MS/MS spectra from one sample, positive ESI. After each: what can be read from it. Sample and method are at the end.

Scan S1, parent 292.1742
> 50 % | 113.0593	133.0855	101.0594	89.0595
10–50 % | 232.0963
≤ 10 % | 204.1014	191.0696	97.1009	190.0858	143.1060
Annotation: Tentative composition C13H26NO6+. RT = 3.6 min.
Peaks: 89.0595: C4H9O2+; 101.0594: C5H9O2+ (C8H17NO4 lost); 113.0593: C6H9O2+ (C7H17NO4 lost); 133.0855: C6H13O3+ (C7H13NO3 lost); 204.1014: C12H14NO2+ (CH12O4 lost)

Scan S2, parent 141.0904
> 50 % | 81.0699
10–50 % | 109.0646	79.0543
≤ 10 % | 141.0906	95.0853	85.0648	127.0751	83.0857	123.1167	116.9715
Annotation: The ion is C8H13O2+. RT = 3.7 min.
Peaks: 79.0543: C6H7+ (C2H6O2 lost); 81.0699: C6H9+ (C2H4O2 lost); 95.0853: C7H11+ (CH2O2 lost); 109.0646: C7H9O+ (CH4O lost); 141.0906: precursor

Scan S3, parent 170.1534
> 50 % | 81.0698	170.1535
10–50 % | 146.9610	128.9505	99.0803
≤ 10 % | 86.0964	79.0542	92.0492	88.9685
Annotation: The ion is C10H20NO+. RT = 3.7 min.
Peaks: 79.0542: C6H7+ (C4H13NO lost); 81.0698: C6H9+ (C4H11NO lost); 86.0964: C5H12N+ (C5H8O lost); 99.0803: C6H11O+ (C4H9N lost); 170.1535: precursor

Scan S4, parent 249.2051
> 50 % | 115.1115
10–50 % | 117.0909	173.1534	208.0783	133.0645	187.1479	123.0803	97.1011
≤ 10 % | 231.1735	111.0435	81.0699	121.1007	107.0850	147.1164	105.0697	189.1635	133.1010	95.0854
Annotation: Ion C13H29O4+, likely [M+H]+ of C13H28O4; structure open. Likely class: Organooxygen compounds. RT = 3.8 min.
Peaks: 81.0699: C6H9+ (C7H20O4 lost); 97.1011: C7H13+ (C6H16O4 lost); 107.0850: C8H11+ (C5H18O4 lost); 115.1115: C7H15O+ (C6H14O3 lost); 117.0909: C6H13O2+ (C7H16O2 lost); 121.1007: C9H13+ (C4H16O4 lost); 123.0803: C8H11O+ (C5H18O3 lost); 147.1164: C11H15+ (C2H14O4 lost); 173.1534: C10H21O2+ (C3H8O2 lost)
Possible structures for C13H28O4 [M+H]+ (probability): Tri(propylene glycol) butyl ether, CCCCOCC(C)OCC(C)OCC(C)O 18%; 2-[2-(2-butoxypropoxy)propoxy]propan-1-ol, CCCCOC(C)COC(C)COC(C)CO 5%; 3-[3-(3-butoxypropoxy)propoxy]propan-1-ol, CCCCOCCCOCCCOCCCO 4%; none of these 73%

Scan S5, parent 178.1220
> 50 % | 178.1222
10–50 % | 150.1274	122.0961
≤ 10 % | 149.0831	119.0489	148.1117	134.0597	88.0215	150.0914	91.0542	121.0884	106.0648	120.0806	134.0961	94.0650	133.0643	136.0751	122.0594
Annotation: Putatively 4-(Diethylamino)benzaldehyde (C11H15NO, [M+H]+): c1(C=O)ccc(N(CC)CC)cc1 A positional isomer or stereoisomer could give the same spectrum. (Benzenoids / Benzene and substituted derivatives). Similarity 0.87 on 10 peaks. RT = 3.8 min.
Peaks: 94.0650: C6H8N+ (C5H8O lost); 106.0648: C7H8N+ (C4H8O lost); 121.0884: C8H11N+•; 122.0961: C8H12N+ (C3H4O lost); 134.0597: C8H8NO+ (C3H8 lost); 134.0961: C9H12N+ (C2H4O lost); 148.1117: C10H14N+ (CH2O lost); 149.0831: C9H11NO+•; 150.0914: C9H12NO+ (C2H4 lost); 150.1274: C10H16N+ (CO lost); 178.1222: precursor

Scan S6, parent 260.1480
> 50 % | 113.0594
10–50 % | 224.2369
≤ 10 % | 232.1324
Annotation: The ion is C12H22NO5+. RT = 3.9 min.
Peaks: 113.0594: C6H9O2+ (C6H13NO3 lost)

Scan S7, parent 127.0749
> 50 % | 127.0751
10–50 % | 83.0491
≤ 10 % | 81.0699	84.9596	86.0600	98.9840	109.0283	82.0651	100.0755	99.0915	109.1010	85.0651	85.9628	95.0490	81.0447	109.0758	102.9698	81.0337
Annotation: The ion is C7H11O2+. RT = 4.1 min.
Peaks: 81.0699: C6H9+ (CH2O2 lost); 83.0491: C5H7O+ (C2H4O lost); 85.0651: C5H9O+ (C2H2O lost); 127.0751: precursor
Possible structures for C7H10O2 [M+H]+ (probability): ethenyl 3-methylbut-2-enoate, C=COC(=O)C=C(C)C 6%; 6-heptynoic acid, C#CCCCCC(=O)O 5%; none of these 89%

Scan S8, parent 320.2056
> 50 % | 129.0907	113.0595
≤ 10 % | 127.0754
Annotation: Tentative composition C15H30NO6+. RT = 4.4 min.
Peaks: 113.0595: C6H9O2+; 129.0907: C7H13O2+ (C8H17NO4 lost)

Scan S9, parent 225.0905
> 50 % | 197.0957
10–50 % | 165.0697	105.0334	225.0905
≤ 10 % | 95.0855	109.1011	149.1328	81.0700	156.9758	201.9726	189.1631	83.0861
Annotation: The ion is C15H13O2+. RT = 4.7 min.
Peaks: 105.0334: C7H5O+ (C8H8O lost); 165.0697: C13H9+ (C2H4O2 lost); 197.0957: C14H13O+ (CO lost); 225.0905: precursor

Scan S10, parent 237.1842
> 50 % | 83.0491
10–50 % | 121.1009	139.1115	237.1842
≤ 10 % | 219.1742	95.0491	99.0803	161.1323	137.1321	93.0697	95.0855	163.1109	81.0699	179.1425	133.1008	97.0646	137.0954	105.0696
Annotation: The ion is C15H25O2+. RT = 4.7 min.
Peaks: 81.0699: C6H9+ (C9H16O2 lost); 83.0491: C5H7O+ (C10H18O lost); 93.0697: C7H9+ (C8H16O2 lost); 95.0491: C6H7O+ (C9H18O lost); 95.0855: C7H11+ (C8H14O2 lost); 99.0803: C6H11O+ (C9H14O lost); 121.1009: C9H13+ (C6H12O2 lost); 137.1321: C10H17+ (C5H8O2 lost); 139.1115: C9H15O+ (C6H10O lost); 161.1323: C12H17+ (C3H8O2 lost); 163.1109: C11H15O+ (C4H10O lost); 219.1742: C15H23O+ (H2O lost); 237.1842: precursor

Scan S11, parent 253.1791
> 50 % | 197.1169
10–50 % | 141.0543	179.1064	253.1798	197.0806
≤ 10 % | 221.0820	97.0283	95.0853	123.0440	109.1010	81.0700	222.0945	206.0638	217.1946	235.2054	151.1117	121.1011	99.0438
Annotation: Ion C15H25O3+, likely [M+H]+ of C15H24O3; structure open. RT = 4.7 min.
Peaks: 81.0700: C6H9+ (C9H16O3 lost); 95.0853: C7H11+ (C8H14O3 lost); 97.0283: C5H5O2+ (C10H20O lost); 109.1010: C8H13+ (C7H12O3 lost); 123.0440: C7H7O2+ (C8H18O lost); 141.0543: C7H9O3+ (C8H16 lost); 179.1064: C11H15O2+ (C4H10O lost); 197.1169: C11H17O3+ (C4H8 lost); 253.1798: precursor

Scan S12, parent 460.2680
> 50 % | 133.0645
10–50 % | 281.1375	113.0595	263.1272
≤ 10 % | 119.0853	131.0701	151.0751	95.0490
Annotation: Tentative composition C26H38NO6+. RT = 4.8 min.
Peaks: 113.0595: C6H9O2+; 119.0853: C9H11+; 131.0701: C6H11O3+; 133.0645: C9H9O+; 263.1272: C15H19O4+ (C11H19NO2 lost); 281.1375: C15H21O5+ (C11H17NO lost)

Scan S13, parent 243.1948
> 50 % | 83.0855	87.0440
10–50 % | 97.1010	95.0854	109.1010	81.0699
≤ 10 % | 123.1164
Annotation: The ion is C14H27O3+. RT = 4.9 min.
Peaks: 81.0699: C6H9+ (C8H18O3 lost); 83.0855: C6H11+ (C8H16O3 lost); 87.0440: C4H7O2+ (C10H20O lost); 95.0854: C7H11+ (C7H16O3 lost); 97.1010: C7H13+ (C7H14O3 lost); 109.1010: C8H13+ (C6H14O3 lost)

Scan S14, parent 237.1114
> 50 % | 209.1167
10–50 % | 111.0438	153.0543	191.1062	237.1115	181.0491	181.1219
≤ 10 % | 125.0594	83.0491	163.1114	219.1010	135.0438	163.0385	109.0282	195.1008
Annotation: The ion is C13H17O4+. RT = 4.9 min.
Peaks: 83.0491: C5H7O+ (C8H10O3 lost); 111.0438: C6H7O2+ (C7H10O2 lost); 125.0594: C7H9O2+ (C6H8O2 lost); 153.0543: C8H9O3+ (C5H8O lost); 163.1114: C11H15O+ (C2H2O3 lost); 181.0491: C9H9O4+ (C4H8 lost); 181.1219: C11H17O2+ (C2O2 lost); 191.1062: C12H15O2+ (CH2O2 lost); 209.1167: C12H17O3+ (CO lost); 219.1010: C13H15O3+ (H2O lost); 237.1115: precursor

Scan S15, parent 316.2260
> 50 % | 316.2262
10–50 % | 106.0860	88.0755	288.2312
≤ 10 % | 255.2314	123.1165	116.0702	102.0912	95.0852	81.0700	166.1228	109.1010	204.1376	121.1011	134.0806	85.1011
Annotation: The ion is C20H30NO2+. RT = 5.1 min.
Peaks: 81.0700: C6H9+; 88.0755: C4H10NO+; 95.0852: C7H11+; 102.0912: C5H12NO+; 106.0860: C4H12NO2+; 116.0702: C5H10NO2+; 123.1165: C9H15+ (C11H15NO2 lost); 166.1228: C10H16NO+ (C10H14O lost); 288.2312: C19H30NO+ (CO lost); 316.2262: precursor

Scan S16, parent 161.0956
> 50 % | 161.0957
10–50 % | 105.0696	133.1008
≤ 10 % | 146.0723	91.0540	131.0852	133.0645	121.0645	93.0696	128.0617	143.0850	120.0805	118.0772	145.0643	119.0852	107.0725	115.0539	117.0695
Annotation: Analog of 4-Phenyl-3-buten-2-one (CC(=O)C=Cc1ccccc1); mass difference +14.0157, +CH2. Likely C11H12O, observed as [M+H]+. Probably one more CH2 (methylated form or homolog); the site is not known. The formula is firmer than the structure. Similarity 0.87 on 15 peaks. RT = 5.2 min.
Peaks: 91.0540: C7H7+ (C4H6O lost); 93.0696: C7H9+ (C4H4O lost); 105.0696: C8H9+ (C3H4O lost); 115.0539: C9H7+ (C2H6O lost); 117.0695: C9H9+ (C2H4O lost); 119.0852: C9H11+ (C2H2O lost); 121.0645: C8H9O+ (C3H4 lost); 131.0852: C10H11+ (CH2O lost); 133.1008: C10H13+ (CO lost); 143.0850: C11H11+ (H2O lost); 145.0643: C10H9O+ (CH4 lost); 146.0723: C10H10O+•; 161.0957: precursor

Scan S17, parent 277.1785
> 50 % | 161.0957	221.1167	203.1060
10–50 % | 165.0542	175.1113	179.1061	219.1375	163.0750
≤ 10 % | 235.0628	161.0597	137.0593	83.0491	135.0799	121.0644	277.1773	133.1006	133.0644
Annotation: The ion is C17H25O3+. RT = 5.2 min.
Peaks: 83.0491: C5H7O+ (C12H18O2 lost); 137.0593: C8H9O2+ (C9H16O lost); 161.0597: C10H9O2+ (C7H16O lost); 161.0957: C11H13O+ (C6H12O2 lost); 163.0750: C10H11O2+ (C7H14O lost); 165.0542: C9H9O3+ (C8H16 lost); 175.1113: C12H15O+ (C5H10O2 lost); 179.1061: C11H15O2+ (C6H10O lost); 203.1060: C13H15O2+ (C4H10O lost); 219.1375: C14H19O2+ (C3H6O lost); 221.1167: C13H17O3+ (C4H8 lost); 277.1773: precursor

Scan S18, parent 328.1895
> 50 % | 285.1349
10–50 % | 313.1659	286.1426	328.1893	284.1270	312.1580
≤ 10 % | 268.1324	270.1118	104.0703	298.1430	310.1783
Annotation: The ion is C20H26NO3+. RT = 5.2 min.
Peaks: 268.1324: C17H18NO2+ (C3H8O lost); 284.1270: C17H18NO3+ (C3H8 lost); 285.1349: C17H19NO3+•; 286.1426: C17H20NO3+ (C3H6 lost); 312.1580: C19H22NO3+ (CH4 lost); 313.1659: C19H23NO3+•; 328.1893: precursor

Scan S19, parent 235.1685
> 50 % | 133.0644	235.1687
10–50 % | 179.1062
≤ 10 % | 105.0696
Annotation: The ion is C15H23O2+. RT = 5.2 min.
Peaks: 133.0644: C9H9O+ (C6H14O lost); 179.1062: C11H15O2+ (C4H8 lost); 235.1687: precursor

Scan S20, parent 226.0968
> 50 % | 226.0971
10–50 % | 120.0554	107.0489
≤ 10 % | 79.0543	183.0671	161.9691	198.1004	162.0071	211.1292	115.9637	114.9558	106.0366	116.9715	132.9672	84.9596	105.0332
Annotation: [M+H]+ of C13H11N3O: Drometrizole, Cc1ccc(O)c(-n2nc3ccccc3n2)c1. Likely class: Azoles. RT = 5.3 min.
Peaks: 79.0543: C6H7+ (C7H5N3O lost); 107.0489: C7H7O+ (C6H5N3 lost); 120.0554: C6H6N3+ (C7H6O lost); 183.0671: C12H9NO+•; 226.0971: precursor
Possible structures for C13H11N3O [M+H]+ (probability): Drometrizole, Cc1ccc(O)c(-n2nc3ccccc3n2)c1 94%; none of these 6%

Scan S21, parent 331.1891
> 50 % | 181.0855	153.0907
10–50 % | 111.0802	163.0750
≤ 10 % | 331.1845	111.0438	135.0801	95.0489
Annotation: The ion is C20H27O4+. RT = 5.3 min.
Peaks: 111.0438: C6H7O2+; 111.0802: C7H11O+; 153.0907: C9H13O2+ (C11H14O2 lost); 163.0750: C10H11O2+ (C10H16O2 lost); 181.0855: C10H13O3+ (C10H14O lost)

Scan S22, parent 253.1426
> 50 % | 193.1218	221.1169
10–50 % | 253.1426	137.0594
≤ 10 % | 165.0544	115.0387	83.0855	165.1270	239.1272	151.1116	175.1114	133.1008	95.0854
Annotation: The ion is C14H21O4+. RT = 5.5 min.
Peaks: 83.0855: C6H11+ (C8H10O4 lost); 115.0387: C5H7O3+ (C9H14O lost); 137.0594: C8H9O2+ (C6H12O2 lost); 165.0544: C9H9O3+ (C5H12O lost); 193.1218: C12H17O2+ (C2H4O2 lost); 221.1169: C13H17O3+ (CH4O lost); 253.1426: precursor

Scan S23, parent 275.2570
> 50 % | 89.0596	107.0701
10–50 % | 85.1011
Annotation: The ion is C16H35O3+. RT = 5.8 min.
Peaks: 85.1011: C6H13+ (C10H22O3 lost); 107.0701: C4H11O3+ (C12H24 lost)

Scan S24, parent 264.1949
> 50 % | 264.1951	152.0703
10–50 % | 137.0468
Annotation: Ion C16H26NO2+, likely [M+H]+ of C16H25NO2; structure open. RT = 5.8 min.
Peaks: 137.0468: C7H7NO2+•; 152.0703: C8H10NO2+ (C8H16 lost); 264.1951: precursor

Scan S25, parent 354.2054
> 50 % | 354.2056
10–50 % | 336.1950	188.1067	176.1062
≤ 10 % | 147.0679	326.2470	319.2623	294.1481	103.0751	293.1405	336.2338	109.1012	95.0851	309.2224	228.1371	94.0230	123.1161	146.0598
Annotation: The ion is C22H28NO3+. RT = 5.9 min.
Peaks: 95.0851: C7H11+; 103.0751: C5H11O2+; 109.1012: C8H13+; 123.1161: C9H15+; 147.0679: C9H9NO+•; 176.1062: C11H14NO+ (C11H14O2 lost); 188.1067: C12H14NO+ (C10H14O2 lost); 228.1371: C15H18NO+ (C7H10O2 lost); 294.1481: C19H20NO2+ (C3H8O lost); 336.1950: C22H26NO2+ (H2O lost); 354.2056: precursor

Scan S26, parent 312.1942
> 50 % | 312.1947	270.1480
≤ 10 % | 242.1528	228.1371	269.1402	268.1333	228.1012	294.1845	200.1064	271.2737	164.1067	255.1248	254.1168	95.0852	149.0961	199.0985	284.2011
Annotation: The ion is C20H26NO2+. RT = 6.0 min.
Peaks: 200.1064: C13H14NO+ (C7H12O lost); 228.1012: C14H14NO2+ (C6H12 lost); 228.1371: C15H18NO+ (C5H8O lost); 242.1528: C16H20NO+ (C4H6O lost); 268.1333: C17H18NO2+ (C3H8 lost); 270.1480: C17H20NO2+ (C3H6 lost); 294.1845: C20H24NO+ (H2O lost); 312.1947: precursor

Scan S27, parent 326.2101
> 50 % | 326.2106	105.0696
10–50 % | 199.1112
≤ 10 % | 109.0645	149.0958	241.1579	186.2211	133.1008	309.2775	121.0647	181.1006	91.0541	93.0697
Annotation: The ion is C21H28NO2+. RT = 6.1 min.
Peaks: 105.0696: C8H9+; 109.0645: C7H9O+; 149.0958: C10H13O+ (C11H15NO lost); 199.1112: C14H15O+ (C7H13NO lost); 241.1579: C17H21O+ (C4H7NO lost); 326.2106: precursor

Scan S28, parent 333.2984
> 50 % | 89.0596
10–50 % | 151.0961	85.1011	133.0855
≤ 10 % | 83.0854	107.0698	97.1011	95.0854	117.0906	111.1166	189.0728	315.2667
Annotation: The ion is C19H41O4+. RT = 6.2 min.
Peaks: 83.0854: C6H11+; 85.1011: C6H13+; 95.0854: C7H11+; 97.1011: C7H13+; 107.0698: C4H11O3+; 111.1166: C8H15+; 117.0906: C6H13O2+; 151.0961: C6H15O4+ (C13H26 lost)

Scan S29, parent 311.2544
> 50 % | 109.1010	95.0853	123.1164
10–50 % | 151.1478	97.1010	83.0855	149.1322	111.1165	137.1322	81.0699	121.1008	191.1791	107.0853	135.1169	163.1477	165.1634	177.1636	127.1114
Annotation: Ion C17H36NaO3+, likely [M+Na]+ of C17H36O3; structure open. Another ion of the same compound would help confirm this. RT = 6.2 min.
Peaks: 81.0699: C6H9+; 83.0855: C6H11+; 95.0853: C7H11+; 97.1010: C7H13+; 107.0853: C8H11+; 109.1010: C8H13+; 111.1165: C8H15+; 121.1008: C9H13+ (C8H23NaO3 lost); 123.1164: C9H15+ (C8H21NaO3 lost); 127.1114: C8H15O+ (C9H21NaO2 lost); 135.1169: C10H15+ (C7H21NaO3 lost); 137.1322: C10H17+ (C7H19NaO3 lost); 149.1322: C11H17+ (C6H19NaO3 lost); 151.1478: C11H19+ (C6H17NaO3 lost); 163.1477: C12H19+ (C5H17NaO3 lost); 165.1634: C12H21+ (C5H15NaO3 lost); 191.1791: C14H23+ (C3H13NaO3 lost)

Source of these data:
Organism or sample type: Homo sapiens
MS platform: Q Exactive
Study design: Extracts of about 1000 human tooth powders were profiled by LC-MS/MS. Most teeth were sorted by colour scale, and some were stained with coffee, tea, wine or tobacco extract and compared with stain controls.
Clinical group: no disease reported
Extract: methanol-water (1:1)
Method: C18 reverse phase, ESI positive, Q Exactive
Material: tooth powder
Project: phase2 1000 teeth
